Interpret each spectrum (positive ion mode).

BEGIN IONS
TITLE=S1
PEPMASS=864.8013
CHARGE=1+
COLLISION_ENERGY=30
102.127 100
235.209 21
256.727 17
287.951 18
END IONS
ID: The ion is C54H106NO6+. Estimated probability 0.94. RT = 1233 s

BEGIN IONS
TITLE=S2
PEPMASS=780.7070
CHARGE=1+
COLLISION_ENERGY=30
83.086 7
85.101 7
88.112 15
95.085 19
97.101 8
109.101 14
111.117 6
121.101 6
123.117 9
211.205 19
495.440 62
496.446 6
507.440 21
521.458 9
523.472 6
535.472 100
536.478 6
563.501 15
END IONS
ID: The ion is C48H94NO6+. Class: Glycerolipids. Estimated probability 1.00. RT = 1237 s.
Fragment ions: 83.086 = C6H11+; 85.101 = C6H13+; 95.085 = C7H11+; 97.101 = C7H13+; 109.101 = C8H13+; 111.117 = C8H15+; 121.101 = C9H13+; 123.117 = C9H15+; 211.205 = C14H27O+; 495.440 = C31H59O4+; 507.440 = C32H59O4+; 523.472 = C33H63O4+; 535.472 = C34H63O4+; 563.501 = C36H67O4+

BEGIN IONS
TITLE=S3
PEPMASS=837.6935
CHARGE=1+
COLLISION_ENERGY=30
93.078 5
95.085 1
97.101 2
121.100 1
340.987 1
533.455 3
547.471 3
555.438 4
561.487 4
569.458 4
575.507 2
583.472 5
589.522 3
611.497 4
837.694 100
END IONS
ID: C52H94NaO6+; most likely C52H94O6 as [M+Na]+. No structure assigned. Class: Glycerolipids. Estimated probability 0.95. RT = 1237 s.
Fragment ions: 95.085 = C7H11+; 97.101 = C7H13+; 121.100 = C9H13+; 533.455 = C34H61O4+; 547.471 = C35H63O4+; 555.438 = C34H60NaO4+; 561.487 = C36H65O4+; 583.472 = C38H63O4+; 837.694 = precursor

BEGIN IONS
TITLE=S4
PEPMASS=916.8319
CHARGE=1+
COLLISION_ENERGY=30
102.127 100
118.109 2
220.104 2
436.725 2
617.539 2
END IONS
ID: The ion is C58H110NO6+. Class: Glycerolipids. Estimated probability 0.94. RT = 1240 s

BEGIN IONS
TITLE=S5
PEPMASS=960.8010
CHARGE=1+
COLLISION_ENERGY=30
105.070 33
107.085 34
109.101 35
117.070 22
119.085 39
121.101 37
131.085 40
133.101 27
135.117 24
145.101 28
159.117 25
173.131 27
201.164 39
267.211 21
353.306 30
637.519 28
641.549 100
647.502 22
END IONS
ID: The ion is C62H106NO6+. Class: Glycerolipids. Estimated probability 1.00. RT = 1242 s.
Fragment ions: 105.070 = C8H9+; 107.085 = C8H11+; 109.101 = C8H13+; 117.070 = C9H9+; 119.085 = C9H11+; 121.101 = C9H13+; 131.085 = C10H11+; 133.101 = C10H13+; 135.117 = C10H15+; 145.101 = C11H13+; 159.117 = C12H15+; 173.131 = C13H17+; 201.164 = C15H21+; 353.306 = C25H39N+•; 637.519 = C42H69O4+; 641.549 = C42H73O4+; 647.502 = C43H67O4+

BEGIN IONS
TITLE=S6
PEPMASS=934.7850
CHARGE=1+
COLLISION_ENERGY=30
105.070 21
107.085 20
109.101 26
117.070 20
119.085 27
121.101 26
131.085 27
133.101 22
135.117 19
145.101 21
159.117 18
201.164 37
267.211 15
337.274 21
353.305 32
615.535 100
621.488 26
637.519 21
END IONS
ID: C60H104NO6+; most likely C60H100O6 as [M+NH4]+. No structure assigned. Class: Glycerolipids. Estimated probability 0.99. RT = 1243 s.
Fragment ions: 105.070 = C8H9+; 107.085 = C8H11+; 109.101 = C8H13+; 117.070 = C9H9+; 119.085 = C9H11+; 121.101 = C9H13+; 131.085 = C10H11+; 133.101 = C10H13+; 135.117 = C10H15+; 145.101 = C11H13+; 159.117 = C12H15+; 201.164 = C15H21+; 267.211 = C20H27+; 337.274 = C21H37O3+; 353.305 = C22H41O3+; 615.535 = C40H71O4+; 621.488 = C41H65O4+; 637.519 = C42H69O4+

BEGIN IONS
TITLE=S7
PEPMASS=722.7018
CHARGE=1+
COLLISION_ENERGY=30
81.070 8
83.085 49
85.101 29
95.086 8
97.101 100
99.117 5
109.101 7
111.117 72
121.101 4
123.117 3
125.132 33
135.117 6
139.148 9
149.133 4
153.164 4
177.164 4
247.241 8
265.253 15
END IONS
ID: Tentative composition C46H92NO4+. Estimated probability 0.85. RT = 1243 s.
Fragment ions: 81.070 = C6H9+; 83.085 = C6H11+; 85.101 = C6H13+; 95.086 = C7H11+; 97.101 = C7H13+; 99.117 = C7H15+; 109.101 = C8H13+; 111.117 = C8H15+; 125.132 = C9H17+; 135.117 = C10H15+; 139.148 = C10H19+; 153.164 = C11H21+; 247.241 = C18H31+; 265.253 = C18H33O+

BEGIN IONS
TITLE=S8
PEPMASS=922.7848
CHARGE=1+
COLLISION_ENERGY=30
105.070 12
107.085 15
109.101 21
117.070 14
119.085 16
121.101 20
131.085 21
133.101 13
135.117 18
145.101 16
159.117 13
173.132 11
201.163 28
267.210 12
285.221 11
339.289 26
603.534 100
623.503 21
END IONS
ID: triacylglycerol; TG 56:7; C59H100O6; [M+NH4]+. RT = 1244 s.
Fragment ions: 105.070 = C8H9+; 107.085 = C8H11+; 109.101 = C8H13+; 117.070 = C9H9+; 119.085 = C9H11+; 121.101 = C9H13+; 131.085 = C10H11+; 133.101 = C10H13+; 135.117 = C10H15+; 145.101 = C11H13+; 159.117 = C12H15+; 173.132 = C13H17+; 201.163 = C15H21+; 267.210 = C20H27+; 285.221 = C20H29O+; 339.289 = C21H39O3+; 603.534 = C39H71O4+; 623.503 = C41H67O4+

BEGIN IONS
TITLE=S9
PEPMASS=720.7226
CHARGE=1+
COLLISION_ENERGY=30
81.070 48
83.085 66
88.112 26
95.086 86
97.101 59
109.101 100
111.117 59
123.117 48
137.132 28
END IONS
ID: Tentative composition C47H94NO3+. Estimated probability 0.57. RT = 1246 s.
Fragment ions: 81.070 = C6H9+; 83.085 = C6H11+; 95.086 = C7H11+; 97.101 = C7H13+; 109.101 = C8H13+; 111.117 = C8H15+; 123.117 = C9H15+; 137.132 = C10H17+

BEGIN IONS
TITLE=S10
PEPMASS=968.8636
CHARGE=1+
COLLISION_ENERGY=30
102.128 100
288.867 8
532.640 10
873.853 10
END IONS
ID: The ion is C62H114NO6+. Class: Glycerolipids. Estimated probability 0.91. RT = 1249 s

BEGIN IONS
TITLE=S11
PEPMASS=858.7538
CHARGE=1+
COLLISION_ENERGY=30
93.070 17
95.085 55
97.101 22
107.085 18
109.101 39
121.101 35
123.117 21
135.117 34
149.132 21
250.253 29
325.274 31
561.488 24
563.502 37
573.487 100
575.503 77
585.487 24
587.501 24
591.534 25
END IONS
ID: The ion is C54H100NO6+. Class: Glycerolipids. Estimated probability 1.00. RT = 1250 s.
Fragment ions: 93.070 = C7H9+; 95.085 = C7H11+; 97.101 = C7H13+; 107.085 = C8H11+; 109.101 = C8H13+; 121.101 = C9H13+; 123.117 = C9H15+; 135.117 = C10H15+; 149.132 = C11H17+; 250.253 = C17H32N+; 325.274 = C20H37O3+; 561.488 = C36H65O4+; 563.502 = C36H67O4+; 573.487 = C37H65O4+; 575.503 = C37H67O4+; 585.487 = C38H65O4+; 587.501 = C38H67O4+; 591.534 = C38H71O4+

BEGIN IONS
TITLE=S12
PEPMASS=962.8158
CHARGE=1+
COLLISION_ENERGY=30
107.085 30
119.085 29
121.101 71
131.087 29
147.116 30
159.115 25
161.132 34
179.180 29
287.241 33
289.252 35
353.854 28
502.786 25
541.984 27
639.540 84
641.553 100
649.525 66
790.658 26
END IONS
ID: The ion is C62H108NO6+. Class: Glycerolipids. Estimated probability 1.00. RT = 1250 s.
Fragment ions: 107.085 = C8H11+; 119.085 = C9H11+; 121.101 = C9H13+; 147.116 = C11H15+; 161.132 = C12H17+; 179.180 = C13H23+; 289.252 = C20H33O+; 641.553 = C45H71NO+•; 649.525 = C39H71NO6+•

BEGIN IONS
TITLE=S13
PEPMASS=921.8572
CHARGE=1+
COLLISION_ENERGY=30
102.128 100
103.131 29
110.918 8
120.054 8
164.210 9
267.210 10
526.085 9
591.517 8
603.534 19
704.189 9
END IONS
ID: The ion is C57H113N2O6+. Another ion of the same compound would help confirm this. Estimated probability 0.97. RT = 1254 s.
Fragment ions: 102.128 = C6H16N+; 267.210 = C20H27+

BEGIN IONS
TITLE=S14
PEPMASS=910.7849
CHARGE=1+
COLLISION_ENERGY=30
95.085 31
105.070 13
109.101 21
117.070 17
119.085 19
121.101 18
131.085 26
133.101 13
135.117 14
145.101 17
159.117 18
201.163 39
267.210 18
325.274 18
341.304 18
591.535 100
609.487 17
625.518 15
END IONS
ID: C58H104NO6+; most likely C58H100O6 as [M+NH4]+. No structure assigned. Class: Glycerolipids. Estimated probability 1.00. RT = 1255 s.
Fragment ions: 95.085 = C7H11+; 105.070 = C8H9+; 109.101 = C8H13+; 117.070 = C9H9+; 119.085 = C9H11+; 121.101 = C9H13+; 131.085 = C10H11+; 133.101 = C10H13+; 135.117 = C10H15+; 145.101 = C11H13+; 159.117 = C12H15+; 201.163 = C15H21+; 267.210 = C20H27+; 325.274 = C20H37O3+; 341.304 = C21H41O3+; 591.535 = C38H71O4+; 609.487 = C40H65O4+; 625.518 = C41H69O4+

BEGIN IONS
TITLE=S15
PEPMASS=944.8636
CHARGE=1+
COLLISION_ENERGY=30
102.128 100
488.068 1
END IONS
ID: The ion is C60H114NO6+. Class: Glycerolipids. Estimated probability 0.93. RT = 1255 s

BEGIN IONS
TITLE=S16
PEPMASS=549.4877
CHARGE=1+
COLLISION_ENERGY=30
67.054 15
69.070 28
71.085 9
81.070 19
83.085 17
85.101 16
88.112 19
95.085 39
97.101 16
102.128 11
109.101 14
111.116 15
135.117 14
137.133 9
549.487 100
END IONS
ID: C35H65O4+; most likely C35H66O5 as [M+H-H2O]+. No structure assigned. Class: Glycerolipids. Estimated probability 0.91. RT = 1256 s.
Fragment ions: 67.054 = C5H7+; 69.070 = C5H9+; 71.085 = C5H11+; 81.070 = C6H9+; 83.085 = C6H11+; 85.101 = C6H13+; 95.085 = C7H11+; 97.101 = C7H13+; 109.101 = C8H13+; 111.116 = C8H15+; 135.117 = C10H15+; 137.133 = C10H17+; 549.487 = precursor

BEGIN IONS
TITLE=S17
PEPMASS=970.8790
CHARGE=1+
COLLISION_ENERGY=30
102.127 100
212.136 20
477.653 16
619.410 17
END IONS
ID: The ion is C62H116NO6+. Class: Glycerolipids. Estimated probability 0.91. RT = 1261 s

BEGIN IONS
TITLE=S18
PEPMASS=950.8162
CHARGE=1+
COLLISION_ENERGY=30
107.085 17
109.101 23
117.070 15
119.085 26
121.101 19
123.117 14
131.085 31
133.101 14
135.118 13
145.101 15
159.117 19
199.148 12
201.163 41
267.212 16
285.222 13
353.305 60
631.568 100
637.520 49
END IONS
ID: The ion is C61H108NO6+. Class: Glycerolipids. Estimated probability 1.00. RT = 1264 s.
Fragment ions: 107.085 = C8H11+; 109.101 = C8H13+; 117.070 = C9H9+; 119.085 = C9H11+; 121.101 = C9H13+; 123.117 = C9H15+; 131.085 = C10H11+; 133.101 = C10H13+; 135.118 = C10H15+; 145.101 = C11H13+; 159.117 = C12H15+; 199.148 = C15H19+; 201.163 = C15H21+; 285.222 = C20H29O+; 353.305 = C22H41O3+; 631.568 = C44H73NO+•; 637.520 = C42H69O4+

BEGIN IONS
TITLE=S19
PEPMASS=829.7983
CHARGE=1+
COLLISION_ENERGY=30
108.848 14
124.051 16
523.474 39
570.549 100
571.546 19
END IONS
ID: No confident match or formula. RT = 1270 s

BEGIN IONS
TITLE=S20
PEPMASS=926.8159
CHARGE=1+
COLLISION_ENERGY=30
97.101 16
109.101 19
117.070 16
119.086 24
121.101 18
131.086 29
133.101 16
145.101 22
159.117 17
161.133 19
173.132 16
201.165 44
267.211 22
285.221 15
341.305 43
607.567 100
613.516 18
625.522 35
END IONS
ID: The ion is C59H108NO6+. Class: Glycerolipids. Estimated probability 0.97. RT = 1272 s.
Fragment ions: 97.101 = C7H13+; 109.101 = C8H13+; 117.070 = C9H9+; 119.086 = C9H11+; 121.101 = C9H13+; 131.086 = C10H11+; 133.101 = C10H13+; 145.101 = C11H13+; 159.117 = C12H15+; 161.133 = C12H17+; 173.132 = C13H17+; 267.211 = C20H27+; 285.221 = C20H29O+; 341.305 = C21H41O3+; 607.567 = C42H73NO+•

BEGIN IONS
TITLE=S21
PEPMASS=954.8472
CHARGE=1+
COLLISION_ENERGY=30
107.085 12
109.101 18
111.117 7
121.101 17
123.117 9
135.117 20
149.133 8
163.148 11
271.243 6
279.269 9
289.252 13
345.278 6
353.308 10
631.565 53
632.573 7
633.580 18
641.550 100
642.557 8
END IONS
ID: C61H112NO6+; most likely C61H108O6 as [M+NH4]+. No structure assigned. Class: Glycerolipids. Estimated probability 0.99. RT = 1277 s.
Fragment ions: 107.085 = C8H11+; 109.101 = C8H13+; 111.117 = C8H15+; 121.101 = C9H13+; 123.117 = C9H15+; 135.117 = C10H15+; 149.133 = C11H17+; 163.148 = C12H19+; 289.252 = C20H33O+; 345.278 = C23H37O2+; 631.565 = C41H75O4+; 633.580 = C41H77O4+; 641.550 = C42H73O4+

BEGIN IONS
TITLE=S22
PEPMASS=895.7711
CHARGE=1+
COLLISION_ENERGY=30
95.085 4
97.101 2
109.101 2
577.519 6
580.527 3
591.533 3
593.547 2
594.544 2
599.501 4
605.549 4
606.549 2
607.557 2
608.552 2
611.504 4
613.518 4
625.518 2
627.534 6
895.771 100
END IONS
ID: Tentative composition C56H104NaO6+. RT = 1277 s.
Fragment ions: 95.085 = C7H11+; 97.101 = C7H13+; 109.101 = C8H13+; 577.519 = C37H69O4+; 593.547 = C36H74NaO4+; 605.549 = C39H73O4+; 613.518 = C40H69O4+; 627.534 = C41H71O4+; 895.771 = precursor

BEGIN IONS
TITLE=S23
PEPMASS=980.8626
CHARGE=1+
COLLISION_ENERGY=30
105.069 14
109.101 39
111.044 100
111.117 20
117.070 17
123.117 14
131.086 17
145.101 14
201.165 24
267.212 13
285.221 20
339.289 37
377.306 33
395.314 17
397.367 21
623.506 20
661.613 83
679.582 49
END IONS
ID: The ion is C63H114NO6+. Class: Glycerolipids. Estimated probability 0.99. RT = 1280 s.
Fragment ions: 105.069 = C8H9+; 109.101 = C8H13+; 111.044 = C6H7O2+; 111.117 = C8H15+; 117.070 = C9H9+; 123.117 = C9H15+; 131.086 = C10H11+; 145.101 = C11H13+; 285.221 = C20H29O+; 339.289 = C21H39O3+; 377.306 = C27H39N+•; 397.367 = C25H49O3+; 661.613 = C43H81O4+

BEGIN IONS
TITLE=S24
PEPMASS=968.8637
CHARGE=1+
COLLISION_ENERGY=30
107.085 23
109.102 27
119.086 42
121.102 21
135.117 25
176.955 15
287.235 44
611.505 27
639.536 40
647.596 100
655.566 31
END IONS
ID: Lipid: TG 59:5 (C62H110O6, [M+NH4]+). RT = 1281 s.
Fragment ions: 107.085 = C8H11+; 109.102 = C8H13+; 119.086 = C9H11+; 121.102 = C9H13+; 135.117 = C10H15+; 647.596 = C42H79O4+; 655.566 = C43H75O4+

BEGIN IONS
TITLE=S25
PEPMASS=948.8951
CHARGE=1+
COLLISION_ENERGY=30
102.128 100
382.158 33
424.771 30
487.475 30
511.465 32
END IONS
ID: The ion is C60H118NO6+. Class: Glycerolipids. Estimated probability 0.94. RT = 1283 s.
Fragment ions: 487.475 = C33H61NO+•

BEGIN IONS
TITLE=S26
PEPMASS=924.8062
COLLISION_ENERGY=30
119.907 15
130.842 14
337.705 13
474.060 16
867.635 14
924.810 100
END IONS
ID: No confident match or formula. RT = 1291 s

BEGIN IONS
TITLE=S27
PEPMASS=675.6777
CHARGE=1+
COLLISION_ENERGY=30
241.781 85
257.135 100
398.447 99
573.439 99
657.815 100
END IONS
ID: Not annotated. RT = 1294 s

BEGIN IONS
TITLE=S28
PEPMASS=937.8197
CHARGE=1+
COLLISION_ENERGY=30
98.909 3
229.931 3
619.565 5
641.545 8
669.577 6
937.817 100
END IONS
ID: Tentative composition C59H110NaO6+. RT = 1294 s.
Fragment ions: 619.565 = C40H75O4+; 641.545 = C40H74NaO4+; 669.577 = C42H78NaO4+; 937.817 = precursor

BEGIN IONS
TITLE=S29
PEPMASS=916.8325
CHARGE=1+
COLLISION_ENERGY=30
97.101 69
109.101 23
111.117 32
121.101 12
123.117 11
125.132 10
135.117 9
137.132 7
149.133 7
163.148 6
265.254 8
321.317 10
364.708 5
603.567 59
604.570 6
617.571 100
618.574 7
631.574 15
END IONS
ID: Tentative composition C58H110NO6+. RT = 1300 s.
Fragment ions: 97.101 = C7H13+; 109.101 = C8H13+; 111.117 = C8H15+; 121.101 = C9H13+; 123.117 = C9H15+; 125.132 = C9H17+; 135.117 = C10H15+; 137.132 = C10H17+; 149.133 = C11H17+; 163.148 = C12H19+; 617.571 = C37H77O6+

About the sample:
Sample origin: Caenorhabditis elegans
Instrument: Thermo Orbitrap ID-X Tribrid
Study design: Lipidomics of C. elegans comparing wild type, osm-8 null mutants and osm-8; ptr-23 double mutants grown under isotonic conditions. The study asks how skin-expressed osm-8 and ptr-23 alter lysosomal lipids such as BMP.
Run details: medium: NGM plates with OP50, 51 mM NaCl; material: whole worms (day 1 adults); method: positive mode lipidomics, C18; genotype: osm-8(dr170) mutant; time: day 1 adult
Project: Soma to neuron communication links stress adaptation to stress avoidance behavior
